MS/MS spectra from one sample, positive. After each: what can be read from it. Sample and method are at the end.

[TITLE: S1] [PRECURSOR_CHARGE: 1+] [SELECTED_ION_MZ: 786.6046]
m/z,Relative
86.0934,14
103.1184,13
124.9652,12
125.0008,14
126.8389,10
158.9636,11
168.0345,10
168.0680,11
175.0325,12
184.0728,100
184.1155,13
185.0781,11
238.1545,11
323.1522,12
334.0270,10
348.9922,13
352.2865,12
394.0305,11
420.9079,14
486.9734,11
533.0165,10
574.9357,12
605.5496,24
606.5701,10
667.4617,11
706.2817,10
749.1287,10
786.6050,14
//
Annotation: Lipid: PC 36:2 (C44H84NO8P, [M+H]+). Eluted at 6.5 min.
Peaks: 125.0008 C2H6O4P+; 238.1545 C10H25NO3P+; 605.5496 C39H73O4+ (loss of C5H12NO4P); 786.6050 C44H85NO8P+ (precursor)

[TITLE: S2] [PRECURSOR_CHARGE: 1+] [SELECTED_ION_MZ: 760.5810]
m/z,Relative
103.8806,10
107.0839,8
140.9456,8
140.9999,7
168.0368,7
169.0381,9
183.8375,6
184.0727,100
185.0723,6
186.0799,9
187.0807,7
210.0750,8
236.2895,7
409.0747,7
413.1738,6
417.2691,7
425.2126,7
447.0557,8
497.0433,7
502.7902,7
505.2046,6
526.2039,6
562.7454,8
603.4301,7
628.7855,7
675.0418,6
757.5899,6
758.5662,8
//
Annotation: Level 3: PC 34:1 | C42H82NO8P | [M+H]+. Eluted at 6.6 min.
Peaks: 107.0839 C8H11+; 210.0750 C10H12NO4+

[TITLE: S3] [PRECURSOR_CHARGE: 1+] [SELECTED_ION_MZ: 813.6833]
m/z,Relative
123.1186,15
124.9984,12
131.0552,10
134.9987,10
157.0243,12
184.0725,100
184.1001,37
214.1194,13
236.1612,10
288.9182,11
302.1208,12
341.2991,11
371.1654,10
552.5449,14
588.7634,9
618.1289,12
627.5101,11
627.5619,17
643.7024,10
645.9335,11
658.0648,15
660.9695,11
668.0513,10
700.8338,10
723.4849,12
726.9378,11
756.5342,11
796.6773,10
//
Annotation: [M+H]+ of SM 42:2;O2, C47H93N2O6P (rule-based lipid annotation). Eluted at 6.6 min.
Peaks: 214.1194 C7H21NO4P+; 627.5101 C37H72O5P+ (loss of C10H22N2O)

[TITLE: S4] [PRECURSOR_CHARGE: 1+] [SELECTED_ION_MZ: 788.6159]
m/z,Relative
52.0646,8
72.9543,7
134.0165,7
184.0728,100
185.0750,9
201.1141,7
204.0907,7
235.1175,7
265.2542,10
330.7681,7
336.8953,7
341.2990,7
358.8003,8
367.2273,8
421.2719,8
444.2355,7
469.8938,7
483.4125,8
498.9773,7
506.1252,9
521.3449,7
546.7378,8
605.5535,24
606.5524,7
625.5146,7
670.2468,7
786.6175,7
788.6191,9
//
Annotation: PC 36:1, C44H86NO8P, [M+H]+; phosphatidylcholine by its class-specific fragments. Sum composition; the individual chains are not resolved. Eluted at 6.8 min.
Peaks: 367.2273 C24H31O3+; 605.5535 C39H73O4+ (loss of C5H14NO4P); 606.5524 C35H77NO4P+ (loss of C9H10O4)

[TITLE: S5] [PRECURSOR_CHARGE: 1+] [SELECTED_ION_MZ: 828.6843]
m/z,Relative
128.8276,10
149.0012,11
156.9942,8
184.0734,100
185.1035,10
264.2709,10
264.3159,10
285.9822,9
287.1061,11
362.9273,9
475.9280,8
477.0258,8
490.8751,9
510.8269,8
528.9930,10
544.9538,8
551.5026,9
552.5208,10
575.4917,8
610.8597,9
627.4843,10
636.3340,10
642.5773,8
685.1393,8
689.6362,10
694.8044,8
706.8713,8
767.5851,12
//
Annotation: Level 3: PC O-40:2 | C48H94NO7P | [M+H]+. Only the total of carbons and double bonds is known. Eluted at 6.9 min.
Peaks: 551.5026 C35H67O4+

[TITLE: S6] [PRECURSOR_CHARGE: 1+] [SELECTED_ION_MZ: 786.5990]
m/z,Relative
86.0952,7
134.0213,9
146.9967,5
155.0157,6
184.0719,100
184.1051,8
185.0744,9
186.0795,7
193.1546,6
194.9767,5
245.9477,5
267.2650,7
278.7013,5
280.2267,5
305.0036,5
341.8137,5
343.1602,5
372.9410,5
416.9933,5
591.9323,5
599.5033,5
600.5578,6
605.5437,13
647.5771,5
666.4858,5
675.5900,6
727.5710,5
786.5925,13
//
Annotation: Level 3: PC 36:2 | C44H84NO8P | [M+H]+. Only the total of carbons and double bonds is known. Eluted at 7.0 min.
Peaks: 86.0952 C5H12N+; 267.2650 C18H35O+; 280.2267 C17H30NO2+; 675.5900 C43H79O5+ (loss of CH6NO3P); 786.5925 C44H85NO8P+ (precursor)

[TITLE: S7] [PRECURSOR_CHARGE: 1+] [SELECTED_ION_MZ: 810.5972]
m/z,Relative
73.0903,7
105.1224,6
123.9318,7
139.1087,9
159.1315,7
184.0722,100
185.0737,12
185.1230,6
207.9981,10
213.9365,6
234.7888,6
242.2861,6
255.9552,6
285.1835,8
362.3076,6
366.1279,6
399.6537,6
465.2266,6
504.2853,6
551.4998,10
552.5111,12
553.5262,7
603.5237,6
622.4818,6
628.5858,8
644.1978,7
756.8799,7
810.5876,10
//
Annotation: PC 38:4, C46H84NO8P, [M+H]+; phosphatidylcholine by its class-specific fragments. Only the total of carbons and double bonds is known. Eluted at 7.2 min.
Peaks: 207.9981 C5H7NO6P+; 551.4998 C35H67O4+; 552.5111 C38H66NO+; 622.4818 C33H69NO7P+ (loss of C13H16O); 628.5858 C38H78NO5+ (loss of C8H7O3P)

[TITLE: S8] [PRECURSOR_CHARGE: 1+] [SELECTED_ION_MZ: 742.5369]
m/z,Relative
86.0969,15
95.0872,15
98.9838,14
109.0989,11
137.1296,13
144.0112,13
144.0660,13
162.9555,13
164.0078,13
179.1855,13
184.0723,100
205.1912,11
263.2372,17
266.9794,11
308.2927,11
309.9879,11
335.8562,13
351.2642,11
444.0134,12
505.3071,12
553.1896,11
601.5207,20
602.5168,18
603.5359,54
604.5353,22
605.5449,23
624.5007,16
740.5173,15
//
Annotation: Tentative composition C41H77NO8P+. Likely class: Glycerophospholipids. Eluted at 7.7 min.
Peaks: 86.0969 C5H12N+; 98.9838 H4O4P+; 144.0660 C6H10NO3+; 263.2372 C18H31O+; 308.2927 C20H38NO+; 601.5207 C39H69O4+ (loss of C2H8NO4P); 603.5359 C39H71O4+ (loss of C2H6NO4P); 624.5007 C40H66NO4+ (loss of CH11O4P)

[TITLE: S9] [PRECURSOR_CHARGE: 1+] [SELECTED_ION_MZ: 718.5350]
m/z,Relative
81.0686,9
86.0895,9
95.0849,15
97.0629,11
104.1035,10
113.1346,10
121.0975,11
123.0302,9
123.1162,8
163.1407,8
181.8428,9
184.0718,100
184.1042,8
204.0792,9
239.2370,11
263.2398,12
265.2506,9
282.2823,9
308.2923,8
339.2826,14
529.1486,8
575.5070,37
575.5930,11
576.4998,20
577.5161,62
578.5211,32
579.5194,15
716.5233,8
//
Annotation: Composition C39H77NO8P+; not identified further. Likely class: Glycerophospholipids. Eluted at 7.7 min.
Peaks: 81.0686 C6H9+; 95.0849 C7H11+; 123.1162 C9H15+; 239.2370 C16H31O+; 265.2506 C18H33O+; 308.2923 C20H38NO+; 576.4998 C36H66NO4+ (loss of C3H11O4P); 577.5161 C37H69O4+ (loss of C2H8NO4P); 578.5211 C33H73NO4P+ (loss of C6H4O4)

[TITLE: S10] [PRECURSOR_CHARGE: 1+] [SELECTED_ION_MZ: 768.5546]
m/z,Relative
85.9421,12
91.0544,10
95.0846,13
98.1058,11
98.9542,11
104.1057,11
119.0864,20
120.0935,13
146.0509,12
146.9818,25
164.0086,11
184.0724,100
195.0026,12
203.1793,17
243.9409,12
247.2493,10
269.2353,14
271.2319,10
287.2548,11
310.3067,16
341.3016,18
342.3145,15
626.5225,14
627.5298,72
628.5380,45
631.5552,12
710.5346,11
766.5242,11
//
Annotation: Composition C43H79NO8P+; not identified further. Likely class: Glycerophospholipids. Eluted at 8.4 min.
Peaks: 91.0544 C7H7+; 95.0846 C7H11+; 104.1057 C5H14NO+; 119.0864 C9H11+; 203.1793 C15H23+; 287.2548 C17H35O3+; 310.3067 C20H40NO+; 341.3016 C21H41O3+; 342.3145 C24H40N+; 626.5225 C37H73NO4P+ (loss of C6H6O4); 627.5298 C41H71O4+ (loss of C2H8NO4P); 628.5380 C37H75NO4P+ (loss of C6H4O4)

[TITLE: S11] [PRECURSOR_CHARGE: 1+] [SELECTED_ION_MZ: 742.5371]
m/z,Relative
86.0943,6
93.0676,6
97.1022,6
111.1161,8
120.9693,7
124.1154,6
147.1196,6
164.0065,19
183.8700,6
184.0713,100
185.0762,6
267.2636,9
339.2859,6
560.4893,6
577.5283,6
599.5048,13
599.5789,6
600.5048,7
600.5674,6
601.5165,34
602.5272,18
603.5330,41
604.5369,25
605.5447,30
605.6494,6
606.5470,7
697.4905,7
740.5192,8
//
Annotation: Composition C41H77NO8P+; not identified further. Likely class: Glycerophospholipids. Eluted at 8.6 min.
Peaks: 97.1022 C7H13+; 111.1161 C8H15+; 120.9693 C2H2O4P+; 339.2859 C21H39O3+; 599.5048 C39H67O4+ (loss of C2H10NO4P); 600.5048 C35H71NO4P+ (loss of C6H6O4); 600.5674 C40H74NO2+ (loss of CH3O6P); 601.5165 C39H69O4+ (loss of C2H8NO4P); 602.5272 C35H73NO4P+ (loss of C6H4O4); 603.5330 C39H71O4+ (loss of C2H6NO4P)

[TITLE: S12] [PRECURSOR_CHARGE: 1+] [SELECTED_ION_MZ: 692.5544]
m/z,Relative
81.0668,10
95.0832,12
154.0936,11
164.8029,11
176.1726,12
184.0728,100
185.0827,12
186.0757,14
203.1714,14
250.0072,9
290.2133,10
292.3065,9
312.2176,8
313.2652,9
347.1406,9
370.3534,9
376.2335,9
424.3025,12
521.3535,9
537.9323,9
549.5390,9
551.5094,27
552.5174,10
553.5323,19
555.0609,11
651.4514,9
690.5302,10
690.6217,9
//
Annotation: [M+H]+ of PC O-30:0, C38H78NO7P (rule-based lipid annotation). Eluted at 9.4 min.
Peaks: 312.2176 C17H30NO4+

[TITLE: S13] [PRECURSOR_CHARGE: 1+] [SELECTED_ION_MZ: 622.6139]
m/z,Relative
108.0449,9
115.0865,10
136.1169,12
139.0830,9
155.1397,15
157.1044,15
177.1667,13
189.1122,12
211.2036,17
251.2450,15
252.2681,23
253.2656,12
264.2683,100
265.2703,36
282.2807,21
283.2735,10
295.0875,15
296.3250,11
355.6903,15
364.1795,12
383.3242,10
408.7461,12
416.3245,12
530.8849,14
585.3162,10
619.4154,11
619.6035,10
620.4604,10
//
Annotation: Level 3: Cer 18:1;O2/22:0 | C40H79NO3 | [M+H]+. Double-bond positions are not determined. Eluted at 10.1 min.
Peaks: 108.0449 C6H6NO+; 211.2036 C14H27O+; 252.2681 C17H34N+; 264.2683 C18H34N+

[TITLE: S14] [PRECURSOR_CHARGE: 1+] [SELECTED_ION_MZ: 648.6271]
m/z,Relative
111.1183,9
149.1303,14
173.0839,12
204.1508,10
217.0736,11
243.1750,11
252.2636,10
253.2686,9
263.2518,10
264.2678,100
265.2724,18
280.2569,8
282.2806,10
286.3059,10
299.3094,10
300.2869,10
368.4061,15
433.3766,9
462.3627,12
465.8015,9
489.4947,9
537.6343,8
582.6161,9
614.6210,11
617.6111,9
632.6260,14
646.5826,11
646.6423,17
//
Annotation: Fragments are those of a ceramide. Mass fits Cer 18:1;O2/24:1, C42H81NO3, as [M+H]+. Double-bond positions are not determined. Eluted at 10.5 min.
Peaks: 243.1750 C17H23O+; 264.2678 C18H34N+; 282.2806 C18H36NO+; 300.2869 C18H38NO2+; 582.6161 C38H80NO2+ (loss of C4H2O)

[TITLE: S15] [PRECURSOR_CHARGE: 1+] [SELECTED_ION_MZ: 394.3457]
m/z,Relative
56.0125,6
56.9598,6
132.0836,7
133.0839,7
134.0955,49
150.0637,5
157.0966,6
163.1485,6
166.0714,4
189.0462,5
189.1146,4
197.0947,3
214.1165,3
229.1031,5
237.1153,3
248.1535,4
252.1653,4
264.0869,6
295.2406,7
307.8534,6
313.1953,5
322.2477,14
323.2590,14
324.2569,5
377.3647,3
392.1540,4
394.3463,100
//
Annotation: Ion C28H44N+, likely [M+H]+ of C28H43N; structure open. Likely class: Benzene and substituted derivatives. Eluted at 10.6 min.
Peaks: 134.0955 C9H12N+; 163.1485 C12H19+; 295.2406 C22H31+ (loss of C6H13N); 394.3463 C28H44N+ (precursor)
Candidates for C28H43N [M+H]+, with the chance of each: DODPA, CC(C)(C)CC(C)(C)c1ccc(Nc2ccc(C(C)(C)CC(C)(C)C)cc2)cc1: 0.30; CCC(C)CC(C)(C)c1ccc(Nc2ccc(C(C)(C)CC(C)(C)C)cc2)cc1: 0.05; not listed: 0.65

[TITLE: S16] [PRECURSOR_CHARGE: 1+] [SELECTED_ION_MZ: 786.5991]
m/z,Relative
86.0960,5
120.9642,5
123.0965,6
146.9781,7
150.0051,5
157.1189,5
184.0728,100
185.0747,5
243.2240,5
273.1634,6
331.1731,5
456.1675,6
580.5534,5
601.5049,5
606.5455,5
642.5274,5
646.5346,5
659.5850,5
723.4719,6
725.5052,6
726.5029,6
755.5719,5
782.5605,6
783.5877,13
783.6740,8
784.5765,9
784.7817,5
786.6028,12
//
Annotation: Composition C44H85NO8P+; not identified further. Likely class: Glycerophospholipids. Eluted at 11.3 min.
Peaks: 86.0960 C5H12N+; 273.1634 C21H21+; 606.5455 C38H72NO4+ (loss of C6H13O4P); 646.5346 C40H72NO5+ (loss of C4H13O3P); 786.6028 C44H85NO8P+ (precursor)

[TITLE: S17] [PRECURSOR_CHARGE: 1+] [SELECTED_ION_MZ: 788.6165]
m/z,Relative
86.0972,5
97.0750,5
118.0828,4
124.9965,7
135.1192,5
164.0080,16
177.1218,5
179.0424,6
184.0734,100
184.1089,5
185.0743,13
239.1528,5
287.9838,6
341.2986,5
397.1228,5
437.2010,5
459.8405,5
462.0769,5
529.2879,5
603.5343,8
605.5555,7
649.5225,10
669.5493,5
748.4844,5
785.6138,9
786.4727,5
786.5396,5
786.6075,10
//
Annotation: Fragments are those of a phosphatidylcholine. Mass fits PC 36:1, C44H86NO8P, as [M+H]+. Only the total of carbons and double bonds is known. Eluted at 11.5 min.
Peaks: 86.0972 C5H12N+; 184.1089 C6H19NO3P+; 603.5343 C39H71O4+ (loss of C5H16NO4P)

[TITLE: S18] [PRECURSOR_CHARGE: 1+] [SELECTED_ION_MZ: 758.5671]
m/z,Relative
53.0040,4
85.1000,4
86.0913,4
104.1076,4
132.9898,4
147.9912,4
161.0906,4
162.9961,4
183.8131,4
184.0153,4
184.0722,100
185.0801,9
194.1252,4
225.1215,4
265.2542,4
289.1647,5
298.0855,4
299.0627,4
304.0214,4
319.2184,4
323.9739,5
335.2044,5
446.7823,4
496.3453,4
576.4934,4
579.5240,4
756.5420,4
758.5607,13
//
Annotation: [M+H]+ of PC 34:2, C42H80NO8P (rule-based lipid annotation). Eluted at 12.4 min.
Peaks: 85.1000 C6H13+; 185.0801 C9H13O4+; 758.5607 C42H81NO8P+ (precursor)

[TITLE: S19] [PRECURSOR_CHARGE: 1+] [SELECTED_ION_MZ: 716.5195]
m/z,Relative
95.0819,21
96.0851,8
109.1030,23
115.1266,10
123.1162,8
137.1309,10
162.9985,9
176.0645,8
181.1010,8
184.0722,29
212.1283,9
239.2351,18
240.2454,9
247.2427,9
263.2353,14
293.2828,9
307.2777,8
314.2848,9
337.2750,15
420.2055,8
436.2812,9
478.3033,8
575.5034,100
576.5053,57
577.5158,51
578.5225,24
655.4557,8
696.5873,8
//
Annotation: Composition C39H75NO8P+; not identified further. Likely class: Glycerophospholipids. Eluted at 13.2 min.
Peaks: 123.1162 C9H15+; 137.1309 C10H17+; 162.9985 CH8O7P+; 181.1010 C14H13+; 212.1283 C11H18NO3+; 239.2351 C16H31O+; 247.2427 C18H31+; 263.2353 C18H31O+; 293.2828 C20H37O+; 314.2848 C22H36N+; 436.2812 C21H43NO6P+; 575.5034 C37H67O4+ (loss of C2H8NO4P); 576.5053 C33H71NO4P+ (loss of C6H4O4); 577.5158 C37H69O4+ (loss of C2H6NO4P)

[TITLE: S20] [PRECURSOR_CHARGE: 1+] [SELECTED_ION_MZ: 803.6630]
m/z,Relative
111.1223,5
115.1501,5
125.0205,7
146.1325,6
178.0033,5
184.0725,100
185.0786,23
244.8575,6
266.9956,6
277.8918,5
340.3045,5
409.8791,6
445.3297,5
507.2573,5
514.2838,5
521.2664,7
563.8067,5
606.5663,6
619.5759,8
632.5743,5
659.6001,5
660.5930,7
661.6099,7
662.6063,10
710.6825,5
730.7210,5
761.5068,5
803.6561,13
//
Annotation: Composition C45H92N2O7P+; not identified further. Eluted at 13.3 min.
Peaks: 632.5743 C37H79NO4P+ (loss of C8H13NO3); 660.5930 C42H78NO4+ (loss of C3H14NO3P); 662.6063 C42H80NO4+ (loss of C3H12NO3P); 803.6561 C45H92N2O7P+ (precursor)

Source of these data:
Acquired on: maXis
Run type: blank
Data set: 3D WinCF Tubes
Repository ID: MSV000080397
